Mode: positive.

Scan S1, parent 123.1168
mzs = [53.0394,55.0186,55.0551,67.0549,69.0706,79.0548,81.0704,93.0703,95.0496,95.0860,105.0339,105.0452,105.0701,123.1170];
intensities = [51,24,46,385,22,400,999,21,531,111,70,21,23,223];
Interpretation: Composition C9H15+; not identified further. tR 3 s.

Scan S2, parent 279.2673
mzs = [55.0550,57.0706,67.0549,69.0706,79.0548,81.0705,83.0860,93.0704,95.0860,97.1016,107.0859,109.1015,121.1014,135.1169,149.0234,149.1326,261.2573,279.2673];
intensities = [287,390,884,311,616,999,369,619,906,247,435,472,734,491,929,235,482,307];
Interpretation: Composition C19H35O+; not identified further. tR 1 s.

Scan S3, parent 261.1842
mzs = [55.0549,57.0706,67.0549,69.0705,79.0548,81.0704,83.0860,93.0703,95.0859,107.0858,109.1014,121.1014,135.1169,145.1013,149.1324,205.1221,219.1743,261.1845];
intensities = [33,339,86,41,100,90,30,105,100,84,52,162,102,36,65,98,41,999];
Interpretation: Composition C17H25O2+; not identified further. tR 4 s.

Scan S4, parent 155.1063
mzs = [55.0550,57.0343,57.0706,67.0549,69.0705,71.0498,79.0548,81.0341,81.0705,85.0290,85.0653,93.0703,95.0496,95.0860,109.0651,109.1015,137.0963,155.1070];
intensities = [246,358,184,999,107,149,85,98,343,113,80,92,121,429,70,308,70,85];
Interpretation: C9H15O2+; most likely C9H14O2 as [M+H]+. No structure assigned. tR 2 s.

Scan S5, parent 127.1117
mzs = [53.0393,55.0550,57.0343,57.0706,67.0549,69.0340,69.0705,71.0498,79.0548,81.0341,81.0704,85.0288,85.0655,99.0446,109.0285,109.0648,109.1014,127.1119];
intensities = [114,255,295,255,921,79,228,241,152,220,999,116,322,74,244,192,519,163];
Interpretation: C8H15O+; most likely C8H14O as [M+H]+. No structure assigned. tR 3 s.

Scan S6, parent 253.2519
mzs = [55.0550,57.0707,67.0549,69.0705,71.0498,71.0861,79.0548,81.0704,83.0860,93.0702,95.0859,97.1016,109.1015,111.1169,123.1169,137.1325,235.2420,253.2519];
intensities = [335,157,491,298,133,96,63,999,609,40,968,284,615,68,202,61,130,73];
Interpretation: Composition C17H33O+; not identified further. tR 1 s.

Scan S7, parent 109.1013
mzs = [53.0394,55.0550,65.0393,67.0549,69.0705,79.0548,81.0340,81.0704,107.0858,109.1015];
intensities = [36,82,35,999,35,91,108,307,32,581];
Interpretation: Composition C8H13+; not identified further. tR 12 s.

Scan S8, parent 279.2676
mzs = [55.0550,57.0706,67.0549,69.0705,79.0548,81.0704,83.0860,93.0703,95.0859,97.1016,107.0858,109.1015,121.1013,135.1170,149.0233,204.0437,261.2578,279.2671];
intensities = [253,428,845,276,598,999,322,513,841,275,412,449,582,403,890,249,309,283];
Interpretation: Composition C19H35O+; not identified further. tR 12 s.

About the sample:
Acquired on: Q Exactive Plus
Study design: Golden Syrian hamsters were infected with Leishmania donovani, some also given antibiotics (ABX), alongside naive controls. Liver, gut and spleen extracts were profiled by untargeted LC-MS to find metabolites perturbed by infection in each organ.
Run type: pooled QC
Method: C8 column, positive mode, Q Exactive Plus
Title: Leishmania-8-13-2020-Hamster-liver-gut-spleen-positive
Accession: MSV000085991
